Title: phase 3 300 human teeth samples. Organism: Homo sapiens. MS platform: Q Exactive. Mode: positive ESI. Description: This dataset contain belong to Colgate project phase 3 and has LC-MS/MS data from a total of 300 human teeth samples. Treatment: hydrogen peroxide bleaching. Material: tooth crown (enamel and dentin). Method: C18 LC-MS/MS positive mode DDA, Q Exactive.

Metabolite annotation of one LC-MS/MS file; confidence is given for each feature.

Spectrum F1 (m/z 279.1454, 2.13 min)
70.0655 Th, 529 [C4H8N+]
84.0810 Th, 81 [C5H10N+]
94.0653 Th, 104 [C6H8N+]
97.0650 Th, 195 [C6H9O+]
108.0446 Th, 633 [C6H6NO+]
115.0758 Th, 151 [C6H11O2+]
115.0869 Th, 1000 [C5H11N2O+]
125.0599 Th, 73 [C7H9O2+]
129.1024 Th, 147 [C6H13N2O+]
137.0711 Th, 98 [C7H9N2O+]
149.0231 Th, 48 [C8H5O3+]
165.0659 Th, 208 [C8H9N2O2+]
177.1025 Th, 50 [C10H13N2O+]
207.1131 Th, 48 [C11H15N2O2+]
Ion C13H19N4O3+, likely [M+H]+ of C13H18N4O3; structure open.
Possible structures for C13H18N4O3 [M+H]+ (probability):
- Cn1cccc1C(=O)NCC(=O)N1CCCC1C(N)=O (in silico) 0.17
- not listed 0.83

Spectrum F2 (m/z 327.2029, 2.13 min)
70.0655 Th, 566 [C4H8N+]
84.0810 Th, 62 [C5H10N+]
86.0602 Th, 52 [C4H8NO+]
86.0967 Th, 157 [C5H12N+]
112.0758 Th, 604 [C6H10NO+]
115.0872 Th, 111 [C5H11N2O+]
140.0710 Th, 1000 [C7H10NO2+]
141.1028 Th, 49 [C7H13N2O+]
143.1184 Th, 53 [C7H15N2O+]
169.1339 Th, 44 [C9H17N2O+]
183.1497 Th, 42 [C10H19N2O+]
186.1242 Th, 48 [C8H16N3O2+]
225.1605 Th, 65 [C12H21N2O2+]
253.1554 Th, 42 [C13H21N2O3+]
Ion C15H27N4O4+, likely [M+H]+ of C15H26N4O4; structure open. Likely class: Polypeptides.

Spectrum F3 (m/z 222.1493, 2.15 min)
70.0656 Th, 1000 [C4H8N+]
84.0810 Th, 148 [C5H10N+]
105.0705 Th, 22
120.0811 Th, 24
129.1026 Th, 77
138.0918 Th, 38
149.1077 Th, 38
150.0914 Th, 24
162.0918 Th, 37
177.1029 Th, 57
179.1182 Th, 111
204.1384 Th, 73 [C13H18NO+]
205.0981 Th, 143
205.1348 Th, 38
The ion is C13H20NO2+.

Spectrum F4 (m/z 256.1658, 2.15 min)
70.0655 Th, 311 [C4H8N+]
72.0812 Th, 413 [C4H10N+]
84.0810 Th, 79 [C5H10N+]
86.0967 Th, 160 [C5H12N+]
98.0603 Th, 67 [C5H8NO+]
100.0758 Th, 103 [C5H10NO+]
115.0869 Th, 305 [C5H11N2O+]
129.1026 Th, 1000 [C6H13N2O+]
143.1184 Th, 64 [C7H15N2O+]
149.0600 Th, 95 [C9H9O2+]
154.1598 Th, 84 [C10H20N+]
165.0904 Th, 79
167.0820 Th, 136 [C8H11N2O2+]
238.1551 Th, 608 [C12H20N3O2+]
Ion C12H22N3O3+, likely [M+H]+ of C12H21N3O3; structure open.

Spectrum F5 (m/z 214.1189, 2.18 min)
69.0701 Th, 39
70.0655 Th, 53 [C4H8N+]
72.0812 Th, 34
81.0700 Th, 25
84.0445 Th, 65 [C4H6NO+]
84.0810 Th, 40 [C5H10N+]
86.0967 Th, 46 [C5H12N+]
101.0348 Th, 1000 [C3H5N2O2+]
109.0651 Th, 44 [C7H9O+]
141.1032 Th, 23
154.1228 Th, 36
168.1020 Th, 35
169.0975 Th, 613 [C8H13N2O2+]
170.0999 Th, 30
Ion C9H16N3O3+, likely [M+H]+ of C9H15N3O3; structure open. Likely class: Carboxylic acids and derivatives.

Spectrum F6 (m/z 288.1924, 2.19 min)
55.0548 Th, 60 [C4H7+]
70.0655 Th, 88 [C4H8N+]
72.0811 Th, 1000 [C4H10N+]
84.0810 Th, 31
86.0601 Th, 26
86.0966 Th, 390 [C5H12N+]
129.1025 Th, 78 [C6H13N2O+]
132.1024 Th, 249 [C6H14NO2+]
143.1182 Th, 216 [C7H15N2O+]
157.0978 Th, 110 [C7H13N2O2+]
171.1132 Th, 34
189.1238 Th, 286 [C8H17N2O3+]
270.1446 Th, 48
271.1458 Th, 34
Ion C13H26N3O4+, likely [M+H]+ of C13H25N3O4; structure open. Likely class: Polypeptides.
Possible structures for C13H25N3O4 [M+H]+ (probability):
- Val-Gly-Ile, CCC(C)C(NC(=O)CNC(=O)C(N)C(C)C)C(=O)O 0.36
- Val-Gly-Leu, CC(C)CC(NC(=O)CNC(=O)C(N)C(C)C)C(=O)O 0.09
- not listed 0.55

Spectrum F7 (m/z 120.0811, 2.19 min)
91.0543 Th, 39 [C7H7+]
93.0701 Th, 57 [C7H9+]
103.0544 Th, 169 [C8H7+]
120.0811 Th, 1000 [precursor]
The ion is C8H10N+.

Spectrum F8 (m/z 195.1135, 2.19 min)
70.0655 Th, 266 [C4H8N+]
84.0810 Th, 91 [C5H10N+]
94.0289 Th, 331 [C5H4NO+]
124.0398 Th, 162 [C6H6NO2+]
136.0764 Th, 170 [C8H10NO+]
149.0713 Th, 744 [C8H9N2O+]
150.0916 Th, 347 [C9H12NO+]
164.0708 Th, 181 [C9H10NO2+]
167.1182 Th, 644 [C9H15N2O+]
177.0660 Th, 90
177.1017 Th, 222 [C10H13N2O+]
178.0867 Th, 262 [C10H12NO2+]
178.1223 Th, 217
195.1130 Th, 1000 [precursor]
The ion is C10H15N2O2+.

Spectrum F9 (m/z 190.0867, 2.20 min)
70.0656 Th, 21
107.0494 Th, 23
120.0812 Th, 1000 [C8H10N+]
121.0847 Th, 44
145.0764 Th, 27
162.0915 Th, 46 [C10H12NO+]
163.0875 Th, 26
172.0756 Th, 22
172.1122 Th, 40
Ion formula probably C11H12NO2+.

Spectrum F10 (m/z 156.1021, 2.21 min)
70.0656 Th, 57 [C4H8N+]
79.0545 Th, 58 [C6H7+]
86.0965 Th, 68 [C5H12N+]
91.0544 Th, 581 [C7H7+]
92.0577 Th, 127
95.0856 Th, 100 [C7H11+]
96.0810 Th, 498 [C6H10N+]
97.0650 Th, 175 [C6H9O+]
111.0806 Th, 97 [C7H11O+]
124.0760 Th, 314 [C7H10NO+]
128.1076 Th, 74 [C7H14NO+]
138.0922 Th, 63 [C8H12NO+]
139.0758 Th, 244 [C8H11O2+]
156.1023 Th, 1000 [precursor]
The ion is C8H14NO2+.

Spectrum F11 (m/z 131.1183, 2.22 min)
57.0704 Th, 58 [C4H9+]
61.0402 Th, 460
71.0859 Th, 359 [C5H11+]
85.0650 Th, 43 [C5H9O+]
86.0602 Th, 175 [C4H8NO+]
88.0758 Th, 77 [C4H10NO+]
88.1123 Th, 81 [C5H14N+]
90.0503 Th, 43
91.0546 Th, 33
113.9637 Th, 40
114.0917 Th, 38 [C6H12NO+]
131.1183 Th, 1000 [precursor]
Ion C6H15N2O+, likely [M+H]+ of C6H14N2O; structure open.

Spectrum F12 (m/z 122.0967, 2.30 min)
67.0549 Th, 144 [C5H7+]
68.0500 Th, 125 [C4H6N+]
79.0546 Th, 492 [C6H7+]
81.0574 Th, 193
81.0702 Th, 529 [C6H9+]
82.0290 Th, 463
82.0656 Th, 137 [C5H8N+]
83.0369 Th, 177
90.0227 Th, 92
94.0655 Th, 128 [C6H8N+]
95.0858 Th, 141 [C7H11+]
96.0444 Th, 736
96.0809 Th, 1000 [C6H10N+]
106.0652 Th, 142 [C7H8N+]
The ion is C8H12N+.

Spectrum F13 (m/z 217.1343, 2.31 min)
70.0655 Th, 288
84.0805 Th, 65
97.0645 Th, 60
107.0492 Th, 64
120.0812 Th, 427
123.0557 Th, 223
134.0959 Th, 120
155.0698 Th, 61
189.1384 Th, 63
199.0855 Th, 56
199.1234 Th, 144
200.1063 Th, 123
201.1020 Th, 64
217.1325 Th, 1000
No confident match or formula.

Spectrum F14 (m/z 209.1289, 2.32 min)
70.0655 Th, 169 [C4H8N+]
72.0812 Th, 58 [C4H10N+]
110.0603 Th, 178 [C6H8NO+]
120.0811 Th, 1000 [C8H10N+]
138.0555 Th, 187 [C7H8NO2+]
139.1233 Th, 60 [C8H15N2+]
150.0917 Th, 97 [C9H12NO+]
163.0871 Th, 110 [C9H11N2O+]
164.1076 Th, 92 [C10H14NO+]
166.0869 Th, 208 [C9H12NO2+]
191.1182 Th, 96 [C11H15N2O+]
191.1545 Th, 89
192.1024 Th, 73 [C11H14NO2+]
209.1291 Th, 480 [precursor]
The ion is C11H17N2O2+.

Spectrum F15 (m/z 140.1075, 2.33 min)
55.0547 Th, 28 [C4H7+]
69.0703 Th, 31 [C5H9+]
70.0655 Th, 77 [C4H8N+]
81.0701 Th, 45 [C6H9+]
82.0655 Th, 22 [C5H8N+]
84.0811 Th, 26 [C5H10N+]
95.0856 Th, 42 [C7H11+]
96.0810 Th, 23 [C6H10N+]
97.0651 Th, 46 [C6H9O+]
98.0603 Th, 32 [C5H8NO+]
98.0967 Th, 69 [C6H12N+]
111.9686 Th, 30
123.0809 Th, 27 [C8H11O+]
140.1076 Th, 1000 [precursor]
The ion is C8H14NO+.

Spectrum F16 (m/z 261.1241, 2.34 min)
70.0657 Th, 90 [C4H8N+]
86.0603 Th, 339 [C4H8NO+]
97.0649 Th, 41 [C6H9O+]
101.0599 Th, 64 [C5H9O2+]
109.0651 Th, 70 [C7H9O+]
114.0553 Th, 121 [C5H8NO2+]
120.0812 Th, 1000 [C8H10N+]
131.0497 Th, 81 [C9H7O+]
169.0864 Th, 137 [C9H13O3+]
229.1340 Th, 46
233.1288 Th, 54 [C13H17N2O2+]
243.1503 Th, 56
244.1447 Th, 54
261.1241 Th, 400 [precursor]
The ion is C14H17N2O3+. Likely class: Carboxylic acids and derivatives.

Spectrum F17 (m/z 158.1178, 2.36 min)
81.0703 Th, 37
84.0811 Th, 1000 [C5H10N+]
85.0287 Th, 113 [C4H5O2+]
95.0856 Th, 37
97.0650 Th, 28
98.0602 Th, 218 [C5H8NO+]
99.0444 Th, 167 [C5H7O2+]
106.9921 Th, 67
116.1070 Th, 69 [C6H14NO+]
125.0030 Th, 58
126.0917 Th, 152 [C7H12NO+]
128.9512 Th, 32
141.0916 Th, 284 [C8H13O2+]
158.1177 Th, 80 [precursor]
The ion is C8H16NO2+.

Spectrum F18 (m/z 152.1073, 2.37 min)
67.0546 Th, 32 [C5H7+]
69.0703 Th, 252 [C5H9+]
82.0290 Th, 75 [C4H4NO+]
84.0447 Th, 57 [C4H6NO+]
96.0446 Th, 303 [C5H6NO+]
108.0811 Th, 41 [C7H10N+]
109.1014 Th, 51 [C8H13+]
110.0089 Th, 33
110.0603 Th, 72 [C6H8NO+]
110.0965 Th, 33 [C7H12N+]
111.0808 Th, 40 [C7H11O+]
124.0761 Th, 50 [C7H10NO+]
124.1125 Th, 55 [C8H14N+]
152.1074 Th, 1000 [precursor]
Ion formula probably C9H14NO+.

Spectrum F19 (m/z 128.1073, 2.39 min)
58.0293 Th, 278 [C2H4NO+]
58.0656 Th, 27 [C3H8N+]
69.0704 Th, 91 [C5H9+]
71.0859 Th, 87 [C5H11+]
72.0447 Th, 54 [C3H6NO+]
72.0812 Th, 29 [C4H10N+]
81.0701 Th, 27 [C6H9+]
83.0855 Th, 20
84.0810 Th, 34 [C5H10N+]
86.0967 Th, 51 [C5H12N+]
97.0650 Th, 551 [C6H9O+]
100.0243 Th, 23
109.0651 Th, 27
128.1074 Th, 1000 [precursor]
The ion is C7H14NO+.

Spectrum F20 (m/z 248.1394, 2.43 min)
70.0655 Th, 302 [C4H8N+]
101.0713 Th, 150 [C4H9N2O+]
120.0812 Th, 447 [C8H10N+]
129.0661 Th, 136 [C5H9N2O2+]
174.0920 Th, 134 [C11H12NO+]
177.1028 Th, 150 [C10H13N2O+]
203.0820 Th, 1000 [C11H11N2O2+]
203.1181 Th, 137 [C12H15N2O+]
217.1338 Th, 112
230.1300 Th, 148 [C13H16N3O+]
231.0768 Th, 283
231.1134 Th, 131 [C13H15N2O2+]
231.1492 Th, 236
248.1409 Th, 445 [precursor]
Ion formula probably C13H18N3O2+.

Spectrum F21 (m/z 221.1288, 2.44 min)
70.0655 Th, 384 [C4H8N+]
84.0811 Th, 255 [C5H10N+]
120.0811 Th, 1000 [C8H10N+]
129.1027 Th, 251 [C6H13N2O+]
152.1074 Th, 277 [C9H14NO+]
162.0915 Th, 607 [C10H12NO+]
175.0873 Th, 174 [C10H11N2O+]
176.1064 Th, 196 [C11H14NO+]
177.1021 Th, 209 [C10H13N2O+]
179.1185 Th, 246 [C10H15N2O+]
203.1179 Th, 282 [C12H15N2O+]
203.1548 Th, 178
204.1379 Th, 375
221.1282 Th, 871 [precursor]
Ion C12H17N2O2+, likely [M+H]+ of C12H16N2O2; structure open.

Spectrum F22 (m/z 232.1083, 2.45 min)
70.0654 Th, 52 [C4H8N+]
86.0966 Th, 58
94.0289 Th, 233 [C5H4NO+]
109.0763 Th, 49 [C6H9N2+]
111.0918 Th, 155 [C6H11N2+]
137.0715 Th, 56 [C7H9N2O+]
139.0871 Th, 309 [C7H11N2O+]
173.0720 Th, 48 [C10H9N2O+]
175.0873 Th, 128 [C10H11N2O+]
187.0876 Th, 32 [C11H11N2O+]
204.1138 Th, 55 [C11H14N3O+]
205.1347 Th, 30
215.1183 Th, 44
232.1087 Th, 1000 [precursor]
Ion C12H14N3O2+, likely [M+H]+ of C12H13N3O2; structure open.

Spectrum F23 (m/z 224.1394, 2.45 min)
70.0657 Th, 243 [C4H8N+]
72.0811 Th, 217 [C4H10N+]
84.0809 Th, 142 [C5H10N+]
86.0967 Th, 811 [C5H12N+]
93.0450 Th, 368 [C5H5N2+]
132.1021 Th, 240 [C6H14NO2+]
164.1073 Th, 120 [C10H14NO+]
165.1027 Th, 128 [C9H13N2O+]
178.1348 Th, 199 [C10H16N3+]
179.1184 Th, 375 [C10H15N2O+]
205.1339 Th, 134
207.1134 Th, 580 [C11H15N2O2+]
207.1486 Th, 246
224.1399 Th, 1000 [precursor]
Ion C11H18N3O2+, likely [M+H]+ of C11H17N3O2; structure open.

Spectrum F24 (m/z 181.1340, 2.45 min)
68.0499 Th, 33 [C4H6N+]
82.0653 Th, 43 [C5H8N+]
86.0966 Th, 55 [C5H12N+]
121.1016 Th, 45 [C9H13+]
122.0602 Th, 31 [C7H8NO+]
123.0809 Th, 123 [C8H11O+]
136.0764 Th, 68 [C8H10NO+]
138.0917 Th, 32 [C8H12NO+]
152.1073 Th, 44 [C9H14NO+]
162.0912 Th, 38
163.0870 Th, 33
164.0710 Th, 76
164.1073 Th, 64 [C10H14NO+]
181.1340 Th, 1000 [precursor]
The ion is C10H17N2O+.

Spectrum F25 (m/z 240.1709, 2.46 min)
70.0655 Th, 1000 [C4H8N+]
72.0812 Th, 300 [C4H10N+]
84.0810 Th, 116 [C5H10N+]
86.0967 Th, 439 [C5H12N+]
99.0920 Th, 276 [C5H11N2+]
105.0338 Th, 180 [C7H5O+]
127.0870 Th, 695 [C6H11N2O+]
141.1027 Th, 113 [C7H13N2O+]
143.1182 Th, 912 [C7H15N2O+]
155.0819 Th, 132 [C7H11N2O2+]
156.1137 Th, 198 [C7H14N3O+]
163.0753 Th, 143
167.1182 Th, 125 [C9H15N2O+]
183.1498 Th, 198 [C10H19N2O+]
The ion is C12H22N3O2+. Likely class: Carboxylic acids and derivatives.

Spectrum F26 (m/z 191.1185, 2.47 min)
68.0499 Th, 362 [C4H6N+]
82.0653 Th, 46 [C5H8N+]
94.0288 Th, 41 [C5H4NO+]
99.0917 Th, 31 [C5H11N2+]
133.0647 Th, 22 [C9H9O+]
146.0970 Th, 25 [C10H12N+]
150.0915 Th, 42 [C9H12NO+]
160.0749 Th, 25
163.0860 Th, 23 [C9H11N2O+]
163.1235 Th, 21 [C10H15N2+]
173.1078 Th, 29 [C11H13N2+]
174.0920 Th, 76 [C11H12NO+]
174.1285 Th, 38
191.1183 Th, 1000 [precursor]
The ion is C11H15N2O+.

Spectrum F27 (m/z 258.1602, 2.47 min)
70.0655 Th, 34
72.0811 Th, 37
86.0967 Th, 94 [C5H12N+]
155.0855 Th, 44 [C12H11+]
167.0860 Th, 26
184.1126 Th, 1000 [C13H14N+]
185.1162 Th, 75
189.1031 Th, 42 [C11H13N2O+]
241.1331 Th, 114 [C15H17N2O+]
258.1608 Th, 266 [precursor]
Ion formula probably C15H20N3O+.

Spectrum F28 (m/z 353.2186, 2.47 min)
70.0655 Th, 1000 [C4H8N+]
72.0813 Th, 116 [C4H10N+]
86.0602 Th, 200 [C4H8NO+]
86.0967 Th, 94 [C5H12N+]
114.0916 Th, 66 [C6H12NO+]
115.0868 Th, 80 [C5H11N2O+]
127.0869 Th, 114 [C6H11N2O+]
129.1026 Th, 200 [C6H13N2O+]
143.0823 Th, 153 [C6H11N2O2+]
155.0817 Th, 176 [C7H11N2O2+]
171.0767 Th, 416 [C7H11N2O3+]
183.1497 Th, 938 [C10H19N2O+]
197.1291 Th, 73 [C10H17N2O2+]
240.1716 Th, 96 [C12H22N3O2+]
Ion C17H29N4O4+, likely [M+H]+ of C17H28N4O4; structure open. Likely class: Carboxylic acids and derivatives.

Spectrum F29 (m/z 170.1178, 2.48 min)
70.0656 Th, 244
81.0701 Th, 500 [C6H9+]
83.0858 Th, 218 [C6H11+]
86.0966 Th, 271
93.0702 Th, 266 [C7H9+]
107.0858 Th, 311 [C8H11+]
109.0651 Th, 1000 [C7H9O+]
111.0443 Th, 472 [C6H7O2+]
111.0807 Th, 668 [C7H11O+]
123.0808 Th, 419 [C8H11O+]
125.0965 Th, 600 [C8H13O+]
152.1075 Th, 320 [C9H14NO+]
153.0912 Th, 257 [C9H13O2+]
170.1180 Th, 780 [precursor]
The ion is C9H16NO2+.

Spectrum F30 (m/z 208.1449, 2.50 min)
70.0656 Th, 36
81.0702 Th, 88 [C6H9+]
110.0716 Th, 1000 [C5H8N3+]
111.0919 Th, 49 [C6H11N2+]
116.0710 Th, 35
121.0650 Th, 29
122.0967 Th, 33
162.0918 Th, 31
163.0860 Th, 41 [C9H11N2O+]
164.1072 Th, 28
179.1182 Th, 29
190.1352 Th, 68 [C11H16N3+]
191.0814 Th, 40
208.1466 Th, 79 [precursor]
Ion C11H18N3O+, likely [M+H]+ of C11H17N3O; structure open.

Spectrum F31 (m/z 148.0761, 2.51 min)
91.0541 Th, 12 [C7H7+]
103.0546 Th, 40 [C8H7+]
105.0336 Th, 77 [C7H5O+]
120.0811 Th, 107 [C8H10N+]
131.0500 Th, 15 [C9H7O+]
148.0762 Th, 1000 [precursor]
The ion is C9H10NO+.

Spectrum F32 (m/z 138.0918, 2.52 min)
55.0547 Th, 355 [C4H7+]
69.0339 Th, 788 [C4H5O+]
70.0656 Th, 527 [C4H8N+]
72.0811 Th, 344 [C4H10N+]
81.0701 Th, 361 [C6H9+]
83.0858 Th, 278 [C6H11+]
84.0810 Th, 282 [C5H10N+]
95.0856 Th, 281 [C7H11+]
96.0812 Th, 452 [C6H10N+]
98.0602 Th, 1000 [C5H8NO+]
98.0967 Th, 147
111.9688 Th, 142
112.1121 Th, 217
122.0603 Th, 269 [C7H8NO+]
The ion is C8H12NO+.

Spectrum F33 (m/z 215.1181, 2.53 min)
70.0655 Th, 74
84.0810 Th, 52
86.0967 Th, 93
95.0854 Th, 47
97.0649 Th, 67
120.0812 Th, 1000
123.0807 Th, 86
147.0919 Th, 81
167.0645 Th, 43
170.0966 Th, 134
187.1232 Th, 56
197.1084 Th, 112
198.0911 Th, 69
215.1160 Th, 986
Unassigned.
